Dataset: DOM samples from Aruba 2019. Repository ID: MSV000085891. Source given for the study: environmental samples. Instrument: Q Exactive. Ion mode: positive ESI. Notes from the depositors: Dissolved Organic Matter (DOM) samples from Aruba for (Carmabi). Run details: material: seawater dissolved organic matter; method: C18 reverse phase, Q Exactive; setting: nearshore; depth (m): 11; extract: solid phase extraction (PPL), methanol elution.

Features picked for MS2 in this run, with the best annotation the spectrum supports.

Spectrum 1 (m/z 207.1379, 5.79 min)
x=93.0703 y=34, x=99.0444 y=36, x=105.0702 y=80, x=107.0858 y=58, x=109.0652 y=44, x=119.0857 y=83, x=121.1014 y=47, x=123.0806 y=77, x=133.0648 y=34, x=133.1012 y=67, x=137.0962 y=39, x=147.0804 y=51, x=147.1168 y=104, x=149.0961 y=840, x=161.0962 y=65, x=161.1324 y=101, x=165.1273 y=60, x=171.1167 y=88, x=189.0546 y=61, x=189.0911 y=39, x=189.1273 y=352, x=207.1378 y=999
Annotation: The ion is C13H19O2+. (p = 1.00).
Peak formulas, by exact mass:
  93.0703: C7H9+
  99.0444: C5H7O2+
  105.0702: C8H9+
  107.0858: C8H11+
  109.0652: C7H9O+ loss of C6H10O
  119.0857: C9H11+ loss of C4H8O2
  121.1014: C9H13+ loss of C4H6O2
  123.0806: C8H11O+ loss of C5H8O
  133.0648: C9H9O+ loss of C4H10O
  133.1012: C10H13+ loss of C3H6O2
  137.0962: C9H13O+ loss of C4H6O
  147.0804: C10H11O+ loss of C3H8O
  147.1168: C11H15+ loss of C2H4O2
  149.0961: C10H13O+ loss of C3H6O
  161.0962: C11H13O+ loss of C2H6O
  161.1324: C12H17+ loss of CH2O2
  165.1273: C11H17O+ loss of C2H2O
  171.1167: C13H15+ loss of 2 H2O
  189.1273: C13H17O+ loss of H2O
  207.1378: C13H19O2+ (precursor)

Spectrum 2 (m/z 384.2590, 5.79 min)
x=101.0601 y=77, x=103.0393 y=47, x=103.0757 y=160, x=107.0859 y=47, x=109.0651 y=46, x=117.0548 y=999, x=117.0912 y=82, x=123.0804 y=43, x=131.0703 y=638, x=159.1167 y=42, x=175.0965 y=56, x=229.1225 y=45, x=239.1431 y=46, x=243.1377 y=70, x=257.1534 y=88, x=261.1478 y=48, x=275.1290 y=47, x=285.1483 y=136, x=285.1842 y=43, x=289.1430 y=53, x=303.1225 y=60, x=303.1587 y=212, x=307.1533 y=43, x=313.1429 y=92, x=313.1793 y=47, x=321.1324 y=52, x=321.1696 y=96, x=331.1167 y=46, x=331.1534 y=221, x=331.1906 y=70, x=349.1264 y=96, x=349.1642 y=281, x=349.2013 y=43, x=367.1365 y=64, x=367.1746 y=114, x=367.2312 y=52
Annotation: Ion C17H38NO8+, likely [M+NH4]+ of C17H34O8; structure open. (p = 0.95).
Peak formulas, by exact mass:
  101.0601: C5H9O2+
  103.0393: C4H7O3+
  103.0757: C5H11O2+
  107.0859: C8H11+
  109.0651: C7H9O+
  117.0548: C5H9O3+
  117.0912: C6H13O2+
  123.0804: C8H11O+
  131.0703: C6H11O3+
  159.1167: C12H15+
  175.0965: C8H15O4+

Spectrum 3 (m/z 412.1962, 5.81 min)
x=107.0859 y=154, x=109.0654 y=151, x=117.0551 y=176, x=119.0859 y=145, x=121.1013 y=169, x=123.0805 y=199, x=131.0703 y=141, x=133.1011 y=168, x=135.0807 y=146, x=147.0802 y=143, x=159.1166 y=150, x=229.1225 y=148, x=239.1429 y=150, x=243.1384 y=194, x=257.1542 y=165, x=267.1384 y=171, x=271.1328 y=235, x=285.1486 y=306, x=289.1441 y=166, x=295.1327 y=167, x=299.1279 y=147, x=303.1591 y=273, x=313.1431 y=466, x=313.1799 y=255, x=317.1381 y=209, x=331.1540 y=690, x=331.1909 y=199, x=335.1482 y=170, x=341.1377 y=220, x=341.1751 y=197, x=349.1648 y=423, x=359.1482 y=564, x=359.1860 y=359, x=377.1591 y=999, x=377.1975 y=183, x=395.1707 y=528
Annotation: Ion C20H30NO8+, likely [M+NH4]+ of C20H26O8; structure open. (p = 0.96).
Peak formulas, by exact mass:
  107.0859: C8H11+
  109.0654: C7H9O+
  117.0551: C5H9O3+
  119.0859: C9H11+
  121.1013: C9H13+
  123.0805: C8H11O+
  131.0703: C6H11O3+
  133.1011: C10H13+
  135.0807: C9H11O+
  147.0802: C10H11O+
  159.1166: C12H15+
  229.1225: C15H17O2+
  239.1429: C17H19O+
  243.1384: C16H19O2+
  257.1542: C17H21O2+
  267.1384: C18H19O2+
  271.1328: C17H19O3+
  285.1486: C18H21O3+
  289.1441: C17H21O4+
  295.1327: C19H19O3+
  299.1279: C18H19O4+
  303.1591: C18H23O4+
  313.1431: C19H21O4+ loss of CH9NO4
  317.1381: C18H21O5+ loss of C2H9NO3
  331.1540: C19H23O5+ loss of CH7NO3
  349.1648: C19H25O6+ loss of CH5NO2
  377.1591: C20H25O7+ loss of H2O + NH3
  395.1707: C20H27O8+ loss of NH3

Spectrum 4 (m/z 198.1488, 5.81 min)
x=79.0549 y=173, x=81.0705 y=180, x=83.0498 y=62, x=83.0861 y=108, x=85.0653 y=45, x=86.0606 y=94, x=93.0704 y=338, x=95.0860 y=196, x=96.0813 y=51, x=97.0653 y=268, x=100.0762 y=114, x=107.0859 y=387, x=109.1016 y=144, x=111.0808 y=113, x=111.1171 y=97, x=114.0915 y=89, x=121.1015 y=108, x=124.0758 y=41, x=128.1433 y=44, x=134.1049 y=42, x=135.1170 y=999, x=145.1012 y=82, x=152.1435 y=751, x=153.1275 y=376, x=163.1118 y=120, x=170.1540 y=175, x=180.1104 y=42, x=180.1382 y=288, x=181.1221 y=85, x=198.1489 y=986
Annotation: The ion is C11H20NO2+. (p = 1.00).
Peak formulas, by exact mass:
  79.0549: C6H7+
  81.0705: C6H9+
  83.0498: C5H7O+
  83.0861: C6H11+
  85.0653: C5H9O+
  86.0606: C4H8NO+
  93.0704: C7H9+
  95.0860: C7H11+
  96.0813: C6H10N+
  97.0653: C6H9O+
  100.0762: C5H10NO+ loss of C6H10O
  107.0859: C8H11+ loss of C3H9NO2
  109.1016: C8H13+ loss of C3H7NO2
  111.0808: C7H11O+ loss of C4H9NO
  111.1171: C8H15+ loss of C3H5NO2
  114.0915: C6H12NO+ loss of C5H8O
  121.1015: C9H13+ loss of C2H7NO2
  124.0758: C7H10NO+ loss of C4H10O
  128.1433: C8H18N+ loss of C3H2O2
  135.1170: C10H15+ loss of CH5NO2
  145.1012: C11H13+ loss of 2 H2O + NH3
  152.1435: C10H18N+ loss of CH2O2
  153.1275: C10H17O+ loss of CH3NO
  163.1118: C11H15O+ loss of H2O + NH3
  170.1540: C10H20NO+ loss of CO
  180.1382: C11H18NO+ loss of H2O
  181.1221: C11H17O2+ loss of NH3
  198.1489: C11H20NO2+ (precursor)

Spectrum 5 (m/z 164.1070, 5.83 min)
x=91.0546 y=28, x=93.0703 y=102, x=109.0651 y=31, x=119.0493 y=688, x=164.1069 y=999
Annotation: The ion is C10H14NO+. (p = 1.00).
Peak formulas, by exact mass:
  91.0546: C7H7+ loss of C3H7NO
  93.0703: C7H9+ loss of C3H5NO
  109.0651: C7H9O+ loss of C3H5N
  119.0493: C8H7O+ loss of C2H7N
  164.1069: C10H14NO+ (precursor)

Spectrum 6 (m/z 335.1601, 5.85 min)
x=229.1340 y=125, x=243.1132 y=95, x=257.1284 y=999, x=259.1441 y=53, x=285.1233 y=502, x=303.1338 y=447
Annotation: Ion C17H23N2O5+, likely [M+H]+ of C17H22N2O5; structure open. (p = 0.93).
Peak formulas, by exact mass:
  229.1340: C14H17N2O+
  243.1132: C14H15N2O2+ loss of C3H8O3
  257.1284: C15H17N2O2+ loss of C2H6O3
  259.1441: C15H19N2O2+ loss of C2H4O3
  285.1233: C16H17N2O3+ loss of CH6O2
  303.1338: C16H19N2O4+ loss of CH4O

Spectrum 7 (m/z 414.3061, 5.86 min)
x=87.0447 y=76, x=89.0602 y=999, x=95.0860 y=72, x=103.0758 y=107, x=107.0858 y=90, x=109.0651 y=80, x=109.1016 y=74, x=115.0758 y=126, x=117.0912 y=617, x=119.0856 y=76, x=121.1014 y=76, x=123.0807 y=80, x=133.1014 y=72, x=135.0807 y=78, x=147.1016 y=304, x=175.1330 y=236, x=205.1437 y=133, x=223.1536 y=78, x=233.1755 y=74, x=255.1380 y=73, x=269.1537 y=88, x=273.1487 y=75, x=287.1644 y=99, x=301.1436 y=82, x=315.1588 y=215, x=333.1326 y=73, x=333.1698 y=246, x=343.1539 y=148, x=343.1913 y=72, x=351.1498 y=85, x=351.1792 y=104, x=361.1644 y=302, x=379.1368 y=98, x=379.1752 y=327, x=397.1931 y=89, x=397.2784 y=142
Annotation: Ion C19H44NO8+, likely [M+NH4]+ of C19H40O8; structure open. (p = 0.93).
Peak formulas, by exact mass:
  87.0447: C4H7O2+
  89.0602: C4H9O2+
  95.0860: C7H11+
  103.0758: C5H11O2+
  107.0858: C8H11+
  109.0651: C7H9O+
  109.1016: C8H13+
  115.0758: C6H11O2+
  117.0912: C6H13O2+
  119.0856: C9H11+
  121.1014: C9H13+
  123.0807: C8H11O+
  133.1014: C10H13+
  135.0807: C9H11O+
  147.1016: C7H15O3+
  175.1330: C9H19O3+
  205.1437: C10H21O4+
  223.1536: C10H23O5+
Structure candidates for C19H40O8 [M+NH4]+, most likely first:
  10% OCCCOCCCOCCCOCCCOCCCOCCOCCO (in silico)
  90% none of these

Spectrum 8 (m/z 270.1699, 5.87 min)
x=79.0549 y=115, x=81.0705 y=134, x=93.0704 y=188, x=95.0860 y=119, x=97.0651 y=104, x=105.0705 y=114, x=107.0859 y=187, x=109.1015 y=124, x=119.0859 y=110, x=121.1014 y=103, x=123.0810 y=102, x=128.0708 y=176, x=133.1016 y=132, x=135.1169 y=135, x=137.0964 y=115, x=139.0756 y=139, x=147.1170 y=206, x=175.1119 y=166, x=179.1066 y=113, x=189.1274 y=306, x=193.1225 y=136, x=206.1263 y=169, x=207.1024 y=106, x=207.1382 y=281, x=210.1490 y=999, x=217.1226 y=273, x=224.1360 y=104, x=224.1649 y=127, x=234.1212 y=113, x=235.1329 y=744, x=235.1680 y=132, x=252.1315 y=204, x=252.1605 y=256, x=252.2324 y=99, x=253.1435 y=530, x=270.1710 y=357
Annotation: Ion C14H24NO4+, likely [M+H]+ of C14H23NO4; structure open. (p = 0.90).
Peak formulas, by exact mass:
  79.0549: C6H7+
  81.0705: C6H9+
  93.0704: C7H9+
  95.0860: C7H11+
  97.0651: C6H9O+
  105.0705: C8H9+
  107.0859: C8H11+
  109.1015: C8H13+
  119.0859: C9H11+
  121.1014: C9H13+
  123.0810: C8H11O+
  128.0708: C6H10NO2+
  133.1016: C10H13+
  135.1169: C10H15+
  137.0964: C9H13O+
  139.0756: C8H11O2+
  147.1170: C11H15+
  175.1119: C12H15O+ loss of C2H9NO3
  179.1066: C11H15O2+ loss of C3H9NO2
  189.1274: C13H17O+ loss of CH7NO3
  193.1225: C12H17O2+ loss of C2H7NO2
  207.1024: C12H15O3+ loss of C2H9NO
  207.1382: C13H19O2+ loss of CH5NO2
  210.1490: C12H20NO2+ loss of C2H4O2
  217.1226: C14H17O2+ loss of 2 H2O + NH3
  224.1649: C13H22NO2+ loss of CH2O2
  235.1329: C14H19O3+ loss of H2O + NH3
  252.1605: C14H22NO3+ loss of H2O
  253.1435: C14H21O4+ loss of NH3
  270.1710: C14H24NO4+ (precursor)
Structure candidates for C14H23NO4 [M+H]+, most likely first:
  8% CC(C)=CCCC(C)=CCNC(CC(=O)O)C(=O)O
  3% CCC=CCC=CCCCNC(CC(=O)O)C(=O)O (in silico)
  89% none of these

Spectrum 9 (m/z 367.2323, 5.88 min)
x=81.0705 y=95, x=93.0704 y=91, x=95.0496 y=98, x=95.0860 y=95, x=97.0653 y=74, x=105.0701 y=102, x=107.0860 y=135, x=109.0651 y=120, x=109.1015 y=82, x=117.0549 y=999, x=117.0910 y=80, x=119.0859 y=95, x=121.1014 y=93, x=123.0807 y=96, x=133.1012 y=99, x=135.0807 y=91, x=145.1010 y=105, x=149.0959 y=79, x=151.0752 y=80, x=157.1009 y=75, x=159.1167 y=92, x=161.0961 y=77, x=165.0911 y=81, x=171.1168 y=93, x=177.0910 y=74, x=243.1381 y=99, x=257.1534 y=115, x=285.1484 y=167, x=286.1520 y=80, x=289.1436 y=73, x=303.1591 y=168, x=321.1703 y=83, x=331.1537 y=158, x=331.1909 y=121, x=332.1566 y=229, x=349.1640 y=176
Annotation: The ion is C17H35O8+. Another ion of the same compound would help confirm this. (p = 0.95).
Peak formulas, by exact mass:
  81.0705: C6H9+
  93.0704: C7H9+
  95.0496: C6H7O+
  95.0860: C7H11+
  97.0653: C6H9O+
  105.0701: C8H9+
  107.0860: C8H11+
  109.0651: C7H9O+
  109.1015: C8H13+
  117.0549: C5H9O3+
  117.0910: C6H13O2+
  119.0859: C9H11+
  121.1014: C9H13+
  123.0807: C8H11O+
  133.1012: C10H13+
  135.0807: C9H11O+
  145.1010: C11H13+
  149.0959: C10H13O+
  151.0752: C9H11O2+
  157.1009: C12H13+
  159.1167: C12H15+
  161.0961: C11H13O+
  165.0911: C10H13O2+
  171.1168: C13H15+
  177.0910: C11H13O2+

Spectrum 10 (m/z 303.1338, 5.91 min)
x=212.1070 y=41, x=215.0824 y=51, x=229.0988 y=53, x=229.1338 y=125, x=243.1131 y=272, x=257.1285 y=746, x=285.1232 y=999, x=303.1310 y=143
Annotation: The ion is C16H19N2O4+. (p = 1.00).
Peak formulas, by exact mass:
  212.1070: C14H14NO+ loss of C2H5NO3
  215.0824: C12H11N2O2+ loss of C4H8O2
  229.1338: C14H17N2O+ loss of C2H2O3
  243.1131: C14H15N2O2+ loss of C2H4O2
  257.1285: C15H17N2O2+ loss of CH2O2
  285.1232: C16H17N2O3+ loss of H2O
  303.1310: C16H19N2O4+ (precursor)

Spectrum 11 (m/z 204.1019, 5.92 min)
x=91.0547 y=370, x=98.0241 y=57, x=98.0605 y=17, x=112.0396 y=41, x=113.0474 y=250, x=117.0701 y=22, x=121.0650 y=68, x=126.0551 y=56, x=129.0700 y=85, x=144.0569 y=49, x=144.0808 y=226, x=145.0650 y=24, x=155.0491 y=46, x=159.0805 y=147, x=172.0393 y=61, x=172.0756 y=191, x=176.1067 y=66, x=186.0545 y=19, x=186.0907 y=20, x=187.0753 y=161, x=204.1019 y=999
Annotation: The ion is C12H14NO2+. (p = 1.00).
Peak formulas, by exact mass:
  91.0547: C7H7+
  98.0241: C4H4NO2+
  98.0605: C5H8NO+
  112.0396: C5H6NO2+ loss of C7H8
  117.0701: C9H9+ loss of C3H5NO2
  121.0650: C8H9O+ loss of C4H5NO
  126.0551: C6H8NO2+ loss of C6H6
  129.0700: C10H9+ loss of C2H5NO2
  144.0569: C10H8O+•
  144.0808: C10H10N+ loss of C2H4O2
  145.0650: C10H9O+ loss of C2H5NO
  155.0491: C11H7O+ loss of CH7NO
  159.0805: C11H11O+ loss of CH3NO
  172.0756: C11H10NO+ loss of CH4O
  176.1067: C11H14NO+ loss of CO
  186.0907: C12H12NO+ loss of H2O
  187.0753: C12H11O2+ loss of NH3
  204.1019: C12H14NO2+ (precursor)

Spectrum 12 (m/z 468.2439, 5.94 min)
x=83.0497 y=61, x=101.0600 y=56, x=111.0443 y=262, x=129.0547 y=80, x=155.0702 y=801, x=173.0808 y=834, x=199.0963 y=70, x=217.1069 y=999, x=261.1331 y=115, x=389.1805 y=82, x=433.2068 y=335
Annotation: Ion C20H38NO11+, likely [M+NH4]+ of C20H34O11; structure open. (p = 0.97).
Peak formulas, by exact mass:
  83.0497: C5H7O+
  101.0600: C5H9O2+
  111.0443: C6H7O2+
  129.0547: C6H9O3+
  155.0702: C8H11O3+
  173.0808: C8H13O4+
  199.0963: C10H15O4+
  217.1069: C10H17O5+
  261.1331: C12H21O6+
  389.1805: C18H29O9+ loss of C2H9NO2
  433.2068: C20H33O10+ loss of H2O + NH3
Structure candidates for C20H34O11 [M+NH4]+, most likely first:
  7% O=C(O)CCCCC(=O)OCCOCCOCCOCCOC(=O)CCCCC(=O)O
  5% O=C(CCCCC(=O)OCCOCCOC(=O)CCCCC(=O)OCCO)OCCO (in silico)
  88% none of these
